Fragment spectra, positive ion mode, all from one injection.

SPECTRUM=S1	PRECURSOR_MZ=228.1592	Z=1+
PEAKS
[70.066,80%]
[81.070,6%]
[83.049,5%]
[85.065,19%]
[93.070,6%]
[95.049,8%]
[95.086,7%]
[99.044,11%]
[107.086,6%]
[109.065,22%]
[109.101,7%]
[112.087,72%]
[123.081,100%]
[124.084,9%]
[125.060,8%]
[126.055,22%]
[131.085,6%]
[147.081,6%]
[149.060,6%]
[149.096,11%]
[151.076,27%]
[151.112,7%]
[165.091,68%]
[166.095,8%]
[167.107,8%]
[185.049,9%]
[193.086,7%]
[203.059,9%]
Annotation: The ion is C12H22NO3+. Estimated probability 1.00. Eluted at 1.4 min.
Assigned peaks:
  81.070 C6H9+
  83.049 C5H7O+
  85.065 C5H9O+
  93.070 C7H9+
  95.049 C6H7O+
  95.086 C7H11+
  99.044 C5H7O2+
  107.086 C8H11+
  109.065 C7H9O+
  109.101 C8H13+
  123.081 C8H11O+
  125.060 C7H9O2+
  131.085 C10H11+
  147.081 C10H11O+
  149.096 C10H13O+
  151.076 C9H11O2+
  151.112 C10H15O+
  165.091 C10H13O2+
  167.107 C10H15O2+

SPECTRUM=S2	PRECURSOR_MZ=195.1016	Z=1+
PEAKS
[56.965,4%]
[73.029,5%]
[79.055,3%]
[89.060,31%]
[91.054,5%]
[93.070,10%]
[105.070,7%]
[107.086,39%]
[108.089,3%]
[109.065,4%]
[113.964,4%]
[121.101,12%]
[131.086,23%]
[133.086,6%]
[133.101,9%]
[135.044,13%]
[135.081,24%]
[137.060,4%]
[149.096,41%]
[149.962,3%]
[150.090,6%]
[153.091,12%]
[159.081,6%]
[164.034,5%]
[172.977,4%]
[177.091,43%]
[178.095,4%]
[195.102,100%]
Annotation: The ion is C11H15O3+. Estimated probability 1.00. Eluted at 1.4 min.
Assigned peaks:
  73.029 C3H5O2+
  79.055 C6H7+
  91.054 C7H7+
  93.070 C7H9+
  105.070 C8H9+
  107.086 C8H11+
  109.065 C7H9O+
  121.101 C9H13+
  131.086 C10H11+
  133.101 C10H13+
  135.044 C8H7O2+
  135.081 C9H11O+
  137.060 C8H9O2+
  149.096 C10H13O+
  153.091 C9H13O2+
  159.081 C11H11O+
  177.091 C11H13O2+
  195.102 precursor

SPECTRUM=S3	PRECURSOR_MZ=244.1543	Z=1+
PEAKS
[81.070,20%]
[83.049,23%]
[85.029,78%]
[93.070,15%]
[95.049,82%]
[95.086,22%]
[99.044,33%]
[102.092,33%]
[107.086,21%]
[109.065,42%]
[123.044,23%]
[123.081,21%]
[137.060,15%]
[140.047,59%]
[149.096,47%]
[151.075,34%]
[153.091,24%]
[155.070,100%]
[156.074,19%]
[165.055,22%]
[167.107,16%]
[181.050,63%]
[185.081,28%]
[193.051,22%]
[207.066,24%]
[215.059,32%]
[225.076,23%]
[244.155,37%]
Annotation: The ion is C12H22NO4+. Estimated probability 0.98. Eluted at 1.4 min.
Assigned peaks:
  81.070 C6H9+
  83.049 C5H7O+
  85.029 C4H5O2+
  93.070 C7H9+
  95.049 C6H7O+
  95.086 C7H11+
  99.044 C5H7O2+
  107.086 C8H11+
  109.065 C7H9O+
  123.044 C7H7O2+
  123.081 C8H11O+
  140.047 C7H8O3+•
  149.096 C10H13O+
  151.075 C9H11O2+
  153.091 C9H13O2+
  155.070 C8H11O3+
  167.107 C10H15O2+
  185.081 C9H13O4+
  244.155 precursor

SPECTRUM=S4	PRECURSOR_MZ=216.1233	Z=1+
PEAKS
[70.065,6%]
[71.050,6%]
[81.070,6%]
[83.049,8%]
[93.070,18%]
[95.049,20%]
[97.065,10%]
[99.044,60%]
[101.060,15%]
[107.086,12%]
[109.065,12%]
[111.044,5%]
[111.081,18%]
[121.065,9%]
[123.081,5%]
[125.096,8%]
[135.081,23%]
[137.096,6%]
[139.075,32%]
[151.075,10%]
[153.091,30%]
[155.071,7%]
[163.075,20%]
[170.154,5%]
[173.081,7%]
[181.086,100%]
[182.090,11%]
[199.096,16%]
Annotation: The ion is C10H18NO4+. Estimated probability 1.00. Eluted at 1.4 min.
Assigned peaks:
  71.050 C4H7O+
  81.070 C6H9+
  83.049 C5H7O+
  93.070 C7H9+
  95.049 C6H7O+
  97.065 C6H9O+
  99.044 C5H7O2+
  101.060 C5H9O2+
  107.086 C8H11+
  109.065 C7H9O+
  111.044 C6H7O2+
  111.081 C7H11O+
  121.065 C8H9O+
  123.081 C8H11O+
  125.096 C8H13O+
  135.081 C9H11O+
  137.096 C9H13O+
  139.075 C8H11O2+
  151.075 C9H11O2+
  153.091 C9H13O2+
  155.071 C8H11O3+
  163.075 C10H11O2+
  173.081 C8H13O4+
  181.086 C10H13O3+
  199.096 C10H15O4+

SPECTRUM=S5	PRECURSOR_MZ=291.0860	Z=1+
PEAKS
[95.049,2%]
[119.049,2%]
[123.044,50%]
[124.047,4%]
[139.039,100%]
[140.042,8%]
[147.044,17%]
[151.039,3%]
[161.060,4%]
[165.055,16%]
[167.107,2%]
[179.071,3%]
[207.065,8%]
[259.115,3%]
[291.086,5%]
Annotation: Level 2: epicatechin | C15H14O6 | [M+H]+ | Oc1cc(O)c2c(c1)OC(c1ccc(O)c(O)c1)C(O)C2 The isomer 3`,4,4`,5,7-Pentahydroxyflavan (Oc1cc(O)c2c(c1)OC(c1ccc(O)c(O)c1)CC2O) fits about as well. Compound class: Flavonoids. Eluted at 1.5 min.
Assigned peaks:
  95.049 C6H7O+
  119.049 C8H7O+
  123.044 C7H7O2+
  139.039 C7H7O3+
  147.044 C9H7O2+
  151.039 C8H7O3+
  161.060 C10H9O2+
  165.055 C9H9O3+
  179.071 C10H11O3+
  207.065 C11H11O4+
  291.086 precursor

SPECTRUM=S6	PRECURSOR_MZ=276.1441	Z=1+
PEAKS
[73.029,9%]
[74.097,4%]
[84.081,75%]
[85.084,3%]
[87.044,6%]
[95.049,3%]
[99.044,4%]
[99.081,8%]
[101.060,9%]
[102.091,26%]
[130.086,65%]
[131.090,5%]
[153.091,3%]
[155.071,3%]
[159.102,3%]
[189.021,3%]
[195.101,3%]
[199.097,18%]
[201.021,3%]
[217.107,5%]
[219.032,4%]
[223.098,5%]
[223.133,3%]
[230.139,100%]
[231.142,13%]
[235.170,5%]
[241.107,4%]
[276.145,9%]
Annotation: Ion C12H22NO6+, likely [M+H]+ of C12H21NO6; structure open. Class: Carboxylic acids and derivatives. Estimated probability 0.86. Eluted at 1.5 min.
Assigned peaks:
  73.029 C3H5O2+
  84.081 C5H10N+
  87.044 C4H7O2+
  99.081 C6H11O+
  101.060 C5H9O2+
  102.091 C5H12NO+
  130.086 C6H12NO2+
  199.097 C10H15O4+
  217.107 C10H17O5+
  230.139 C11H20NO4+
  276.145 precursor

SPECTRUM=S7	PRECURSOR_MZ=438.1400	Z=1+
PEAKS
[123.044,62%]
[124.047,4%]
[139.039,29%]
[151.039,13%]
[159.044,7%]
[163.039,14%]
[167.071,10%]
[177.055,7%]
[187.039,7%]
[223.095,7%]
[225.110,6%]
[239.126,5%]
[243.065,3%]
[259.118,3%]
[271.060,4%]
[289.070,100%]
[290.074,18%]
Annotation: Ion C20H24NO10+, likely [M+NH4]+ of C20H20O10; structure open. Class: Flavonoids. Estimated probability 0.99. Eluted at 1.5 min.
Assigned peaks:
  123.044 C7H7O2+
  139.039 C7H7O3+
  151.039 C8H7O3+
  159.044 C10H7O2+
  163.039 C9H7O3+
  167.071 C9H11O3+
  177.055 C10H9O3+
  187.039 C11H7O3+
  271.060 C15H11O5+
  289.070 C15H13O6+

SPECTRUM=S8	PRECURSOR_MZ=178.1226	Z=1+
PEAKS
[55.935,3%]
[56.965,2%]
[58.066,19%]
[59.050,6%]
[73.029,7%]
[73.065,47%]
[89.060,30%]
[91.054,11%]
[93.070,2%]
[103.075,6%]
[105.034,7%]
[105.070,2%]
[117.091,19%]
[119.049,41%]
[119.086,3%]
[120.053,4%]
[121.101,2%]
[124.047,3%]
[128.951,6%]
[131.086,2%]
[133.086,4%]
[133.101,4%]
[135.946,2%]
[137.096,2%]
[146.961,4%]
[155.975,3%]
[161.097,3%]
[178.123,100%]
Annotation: Ion C11H16NO+, likely [M+H]+ of C11H15NO; structure open. Estimated probability 0.95. Eluted at 1.5 min.
Assigned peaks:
  58.066 C3H8N+
  59.050 C3H7O+
  73.065 C4H9O+
  91.054 C7H7+
  93.070 C7H9+
  105.034 C7H5O+
  105.070 C8H9+
  119.049 C8H7O+
  119.086 C9H11+
  121.101 C9H13+
  131.086 C10H11+
  133.101 C10H13+
  137.096 C9H13O+
  161.097 C11H13O+
  178.123 precursor

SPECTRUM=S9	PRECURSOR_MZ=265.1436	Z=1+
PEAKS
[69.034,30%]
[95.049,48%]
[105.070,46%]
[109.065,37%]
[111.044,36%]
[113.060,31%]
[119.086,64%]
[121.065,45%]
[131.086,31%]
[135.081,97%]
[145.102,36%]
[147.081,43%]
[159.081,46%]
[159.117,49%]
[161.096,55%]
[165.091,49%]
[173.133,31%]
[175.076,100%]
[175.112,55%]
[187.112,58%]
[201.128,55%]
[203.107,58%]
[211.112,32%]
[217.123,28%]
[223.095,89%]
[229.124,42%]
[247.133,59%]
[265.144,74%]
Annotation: The ion is C15H21O4+. Estimated probability 1.00. Eluted at 1.5 min.
Assigned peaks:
  69.034 C4H5O+
  95.049 C6H7O+
  105.070 C8H9+
  109.065 C7H9O+
  111.044 C6H7O2+
  113.060 C6H9O2+
  119.086 C9H11+
  121.065 C8H9O+
  131.086 C10H11+
  135.081 C9H11O+
  145.102 C11H13+
  147.081 C10H11O+
  159.081 C11H11O+
  159.117 C12H15+
  161.096 C11H13O+
  165.091 C10H13O2+
  173.133 C13H17+
  175.076 C11H11O2+
  175.112 C12H15O+
  187.112 C13H15O+
  201.128 C14H17O+
  203.107 C13H15O2+
  211.112 C15H15O+
  217.123 C14H17O2+
  247.133 C15H19O3+
  265.144 precursor

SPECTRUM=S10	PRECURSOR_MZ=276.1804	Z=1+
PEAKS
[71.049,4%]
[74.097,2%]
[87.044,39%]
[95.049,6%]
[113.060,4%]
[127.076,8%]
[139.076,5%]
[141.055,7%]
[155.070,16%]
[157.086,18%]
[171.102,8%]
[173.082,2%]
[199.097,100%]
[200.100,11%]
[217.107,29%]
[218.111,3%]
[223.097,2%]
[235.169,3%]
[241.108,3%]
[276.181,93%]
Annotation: The ion is C13H26NO5+. Estimated probability 0.99. Eluted at 1.5 min.
Assigned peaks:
  87.044 C4H7O2+
  95.049 C6H7O+
  127.076 C7H11O2+
  139.076 C8H11O2+
  141.055 C7H9O3+
  157.086 C8H13O3+
  171.102 C9H15O3+
  199.097 C10H15O4+
  217.107 C10H17O5+
  276.181 precursor

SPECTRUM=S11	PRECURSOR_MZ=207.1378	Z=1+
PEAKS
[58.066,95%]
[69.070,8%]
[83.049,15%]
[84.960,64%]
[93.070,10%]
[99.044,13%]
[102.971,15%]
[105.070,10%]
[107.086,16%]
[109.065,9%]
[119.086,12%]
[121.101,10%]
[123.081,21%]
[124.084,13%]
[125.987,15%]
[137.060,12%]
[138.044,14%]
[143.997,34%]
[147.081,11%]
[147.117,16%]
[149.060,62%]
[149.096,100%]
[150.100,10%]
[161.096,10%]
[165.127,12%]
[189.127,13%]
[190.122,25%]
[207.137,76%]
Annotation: Ion C13H19O2+, likely [M+H]+ of C13H18O2; structure open. Estimated probability 0.97. Eluted at 1.5 min.
Assigned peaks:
  69.070 C5H9+
  83.049 C5H7O+
  93.070 C7H9+
  99.044 C5H7O2+
  105.070 C8H9+
  107.086 C8H11+
  109.065 C7H9O+
  119.086 C9H11+
  121.101 C9H13+
  123.081 C8H11O+
  137.060 C8H9O2+
  147.081 C10H11O+
  147.117 C11H15+
  149.060 C9H9O2+
  149.096 C10H13O+
  161.096 C11H13O+
  165.127 C11H17O+
  189.127 C13H17O+
  207.137 precursor

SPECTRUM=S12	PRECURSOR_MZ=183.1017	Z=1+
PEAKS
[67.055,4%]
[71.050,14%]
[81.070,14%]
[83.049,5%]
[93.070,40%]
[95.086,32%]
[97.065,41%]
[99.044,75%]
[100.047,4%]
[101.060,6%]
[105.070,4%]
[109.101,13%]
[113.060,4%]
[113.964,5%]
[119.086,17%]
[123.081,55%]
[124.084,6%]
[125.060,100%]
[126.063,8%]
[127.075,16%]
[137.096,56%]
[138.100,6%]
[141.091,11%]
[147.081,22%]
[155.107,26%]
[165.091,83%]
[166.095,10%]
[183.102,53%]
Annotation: The ion is C10H15O3+. Estimated probability 1.00. Eluted at 1.5 min.
Assigned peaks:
  67.055 C5H7+
  71.050 C4H7O+
  81.070 C6H9+
  83.049 C5H7O+
  93.070 C7H9+
  95.086 C7H11+
  97.065 C6H9O+
  99.044 C5H7O2+
  101.060 C5H9O2+
  105.070 C8H9+
  109.101 C8H13+
  113.060 C6H9O2+
  119.086 C9H11+
  123.081 C8H11O+
  125.060 C7H9O2+
  127.075 C7H11O2+
  137.096 C9H13O+
  141.091 C8H13O2+
  147.081 C10H11O+
  155.107 C9H15O2+
  165.091 C10H13O2+
  183.102 precursor

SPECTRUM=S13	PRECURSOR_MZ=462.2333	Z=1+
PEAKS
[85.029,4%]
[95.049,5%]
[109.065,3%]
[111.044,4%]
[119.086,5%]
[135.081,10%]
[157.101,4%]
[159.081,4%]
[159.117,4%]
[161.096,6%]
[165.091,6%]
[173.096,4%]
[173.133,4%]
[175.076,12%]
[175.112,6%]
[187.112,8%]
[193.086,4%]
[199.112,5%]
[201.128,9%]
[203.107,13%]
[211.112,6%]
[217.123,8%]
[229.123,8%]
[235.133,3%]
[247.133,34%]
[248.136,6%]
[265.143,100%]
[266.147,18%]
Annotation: Ion C21H36NO10+, likely [M+NH4]+ of C21H32O10; structure open. Class: Prenol lipids. Estimated probability 0.99. Eluted at 1.6 min.
Assigned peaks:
  85.029 C4H5O2+
  95.049 C6H7O+
  119.086 C9H11+
  135.081 C9H11O+
  159.081 C11H11O+
  159.117 C12H15+
  161.096 C11H13O+
  165.091 C10H13O2+
  175.076 C11H11O2+
  175.112 C12H15O+
  187.112 C13H15O+
  193.086 C11H13O3+
  199.112 C14H15O+
  201.128 C14H17O+
  203.107 C13H15O2+
  211.112 C15H15O+
  217.123 C14H17O2+
  229.123 C15H17O2+
  247.133 C15H19O3+
  265.143 C15H21O4+
Possible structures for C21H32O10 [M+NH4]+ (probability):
  dihydrophaseic acid 4-O-glucoside, CC(C=CC1(O)C2(C)COC1(C)CC(OC1OC(CO)C(O)C(O)C1O)C2)=CC(=O)O: 28%
  CC1C2(OC3OC(CO)C(O)C(O)C3O)CC34CC(=O)OC3(CC(O)C4C)C1(C)CO2: 5%
  none of these: 67%

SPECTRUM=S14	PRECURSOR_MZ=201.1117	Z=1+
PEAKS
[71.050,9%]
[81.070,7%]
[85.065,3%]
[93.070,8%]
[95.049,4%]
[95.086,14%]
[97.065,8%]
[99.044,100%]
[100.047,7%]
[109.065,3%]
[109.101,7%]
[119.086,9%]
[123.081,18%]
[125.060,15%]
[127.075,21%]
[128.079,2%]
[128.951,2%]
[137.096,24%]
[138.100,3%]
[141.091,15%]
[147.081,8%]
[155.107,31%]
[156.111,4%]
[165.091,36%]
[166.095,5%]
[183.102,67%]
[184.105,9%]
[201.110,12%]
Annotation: The ion is C10H17O4+. Estimated probability 1.00. Eluted at 1.6 min.
Assigned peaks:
  71.050 C4H7O+
  81.070 C6H9+
  93.070 C7H9+
  95.086 C7H11+
  97.065 C6H9O+
  99.044 C5H7O2+
  109.101 C8H13+
  119.086 C9H11+
  123.081 C8H11O+
  125.060 C7H9O2+
  127.075 C7H11O2+
  137.096 C9H13O+
  141.091 C8H13O2+
  147.081 C10H11O+
  155.107 C9H15O2+
  165.091 C10H13O2+
  183.102 C10H15O3+
  201.110 precursor

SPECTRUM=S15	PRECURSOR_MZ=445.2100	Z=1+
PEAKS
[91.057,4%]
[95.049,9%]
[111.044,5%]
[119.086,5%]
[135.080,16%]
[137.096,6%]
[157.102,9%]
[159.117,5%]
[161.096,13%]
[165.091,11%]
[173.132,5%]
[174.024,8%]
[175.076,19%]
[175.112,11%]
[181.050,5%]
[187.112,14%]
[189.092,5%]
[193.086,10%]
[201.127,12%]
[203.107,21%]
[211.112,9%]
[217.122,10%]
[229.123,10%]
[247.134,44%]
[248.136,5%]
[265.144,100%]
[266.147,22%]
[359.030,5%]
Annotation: [M+H]+ of C21H32O10; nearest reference CC(C=CC1(O)C2(C)COC1(C)CC(OC1OC(CO)C(O)C(O)C1O)C2)=CC(=O)O, or a close isomer. Eluted at 1.6 min.
Assigned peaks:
  95.049 C6H7O+
  111.044 C6H7O2+
  119.086 C9H11+
  135.080 C9H11O+
  157.102 C12H13+
  159.117 C12H15+
  161.096 C11H13O+
  173.132 C13H17+
  175.076 C11H11O2+
  187.112 C13H15O+
  189.092 C12H13O2+
  193.086 C11H13O3+
  201.127 C14H17O+
  211.112 C15H15O+
  217.122 C14H17O2+
  229.123 C15H17O2+
  247.134 C15H19O3+
  265.144 C15H21O4+

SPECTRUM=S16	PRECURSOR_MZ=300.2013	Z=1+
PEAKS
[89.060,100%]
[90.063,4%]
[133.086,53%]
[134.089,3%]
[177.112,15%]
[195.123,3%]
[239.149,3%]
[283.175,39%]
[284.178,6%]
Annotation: Best structure, with high confidence: Hexaethylene glycol, OCCOCCOCCOCCOCCOCCO (C12H26O7, [M+NH4]+). Class: Organooxygen compounds. Estimated probability 0.94. Eluted at 1.6 min.
Assigned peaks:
  89.060 C4H9O2+
  133.086 C6H13O3+
  283.175 C12H27O7+
Possible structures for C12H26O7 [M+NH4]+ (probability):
  Hexaethylene glycol, OCCOCCOCCOCCOCCOCCO: 94%
  none of these: 6%

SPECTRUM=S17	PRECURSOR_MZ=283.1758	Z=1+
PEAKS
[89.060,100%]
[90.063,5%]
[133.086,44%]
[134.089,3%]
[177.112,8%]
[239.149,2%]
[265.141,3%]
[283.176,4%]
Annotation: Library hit: Hexaethylene glycol; C12H26O7; [M+H]+; OCCOCCOCCOCCOCCOCCO. Class: Organic oxygen compounds / Organooxygen compounds. Possibly an in-source product of S16. Eluted at 1.6 min.
Assigned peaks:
  89.060 C4H9O2+
  133.086 C6H13O3+
  177.112 C8H17O4+
  239.149 C10H23O6+
  283.176 precursor

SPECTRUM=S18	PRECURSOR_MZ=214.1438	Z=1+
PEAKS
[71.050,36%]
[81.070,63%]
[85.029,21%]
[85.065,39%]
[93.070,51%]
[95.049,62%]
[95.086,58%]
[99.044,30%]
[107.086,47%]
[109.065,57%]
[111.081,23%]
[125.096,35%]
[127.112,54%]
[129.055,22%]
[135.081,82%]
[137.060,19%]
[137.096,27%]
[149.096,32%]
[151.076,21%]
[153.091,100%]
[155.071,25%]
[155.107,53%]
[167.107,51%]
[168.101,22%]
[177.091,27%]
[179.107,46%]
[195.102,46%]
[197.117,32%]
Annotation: The ion is C11H20NO3+. Estimated probability 1.00. Eluted at 1.6 min.
Assigned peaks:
  71.050 C4H7O+
  81.070 C6H9+
  85.029 C4H5O2+
  85.065 C5H9O+
  93.070 C7H9+
  95.049 C6H7O+
  95.086 C7H11+
  99.044 C5H7O2+
  107.086 C8H11+
  109.065 C7H9O+
  111.081 C7H11O+
  125.096 C8H13O+
  127.112 C8H15O+
  129.055 C6H9O3+
  135.081 C9H11O+
  137.060 C8H9O2+
  137.096 C9H13O+
  149.096 C10H13O+
  151.076 C9H11O2+
  153.091 C9H13O2+
  155.071 C8H11O3+
  155.107 C9H15O2+
  167.107 C10H15O2+
  179.107 C11H15O2+
  197.117 C11H17O3+

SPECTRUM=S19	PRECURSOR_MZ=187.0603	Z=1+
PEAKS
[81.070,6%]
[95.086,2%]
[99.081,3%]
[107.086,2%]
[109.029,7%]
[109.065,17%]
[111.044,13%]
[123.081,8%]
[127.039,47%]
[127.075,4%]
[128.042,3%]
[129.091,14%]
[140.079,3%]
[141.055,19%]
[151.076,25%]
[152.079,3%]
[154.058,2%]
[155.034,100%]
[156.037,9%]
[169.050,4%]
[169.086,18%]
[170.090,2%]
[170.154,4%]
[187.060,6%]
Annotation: Ion C8H11O5+, likely [M+H]+ of C8H10O5; structure open. Estimated probability 0.94. Eluted at 1.6 min.
Assigned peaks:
  81.070 C6H9+
  109.029 C6H5O2+
  109.065 C7H9O+
  111.044 C6H7O2+
  127.039 C6H7O3+
  141.055 C7H9O3+
  155.034 C7H7O4+
  187.060 precursor
Possible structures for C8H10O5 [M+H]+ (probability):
  5,6-dimethoxybenzene-1,2,4-triol, COc1c(O)cc(O)c(O)c1OC: 8%
  3,6-dimethoxybenzene-1,2,4-triol, COc1cc(O)c(OC)c(O)c1O (in silico): 7%
  2,4-dimethoxybenzene-1,3,5-triol, COc1c(O)cc(O)c(OC)c1O: 4%
  4R-Talactone B, COC(=O)CC1=C(O)C(=O)OC1C: 4%
  none of these: 77%

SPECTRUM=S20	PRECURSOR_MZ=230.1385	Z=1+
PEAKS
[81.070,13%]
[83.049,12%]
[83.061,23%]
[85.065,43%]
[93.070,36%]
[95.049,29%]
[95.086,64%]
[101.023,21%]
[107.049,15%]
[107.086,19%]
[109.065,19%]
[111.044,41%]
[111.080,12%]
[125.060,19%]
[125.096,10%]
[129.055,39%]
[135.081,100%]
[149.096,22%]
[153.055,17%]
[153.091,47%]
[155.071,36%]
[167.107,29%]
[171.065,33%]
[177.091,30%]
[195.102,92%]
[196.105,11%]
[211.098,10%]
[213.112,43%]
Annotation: The ion is C11H20NO4+. Estimated probability 1.00. Eluted at 1.6 min.
Assigned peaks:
  81.070 C6H9+
  83.049 C5H7O+
  85.065 C5H9O+
  93.070 C7H9+
  95.049 C6H7O+
  95.086 C7H11+
  101.023 C4H5O3+
  107.049 C7H7O+
  107.086 C8H11+
  109.065 C7H9O+
  111.044 C6H7O2+
  111.080 C7H11O+
  125.060 C7H9O2+
  125.096 C8H13O+
  129.055 C6H9O3+
  135.081 C9H11O+
  149.096 C10H13O+
  153.055 C8H9O3+
  153.091 C9H13O2+
  155.071 C8H11O3+
  167.107 C10H15O2+
  171.065 C8H11O4+
  177.091 C11H13O2+
  195.102 C11H15O3+
  213.112 C11H17O4+

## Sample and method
Organism or sample type: Homo sapiens
Acquired on: Q Exactive
Study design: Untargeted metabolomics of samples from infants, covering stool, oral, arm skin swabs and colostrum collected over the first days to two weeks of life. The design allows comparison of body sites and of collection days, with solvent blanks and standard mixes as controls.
Sample metadata: time: day 4; material: oral cavity swab; method: C18 reverse phase, positive ESI, Q Exactive; extract: ethanol-water (9:1)
Keywords: SEED, untargeted metabolomics, fecal
Accession: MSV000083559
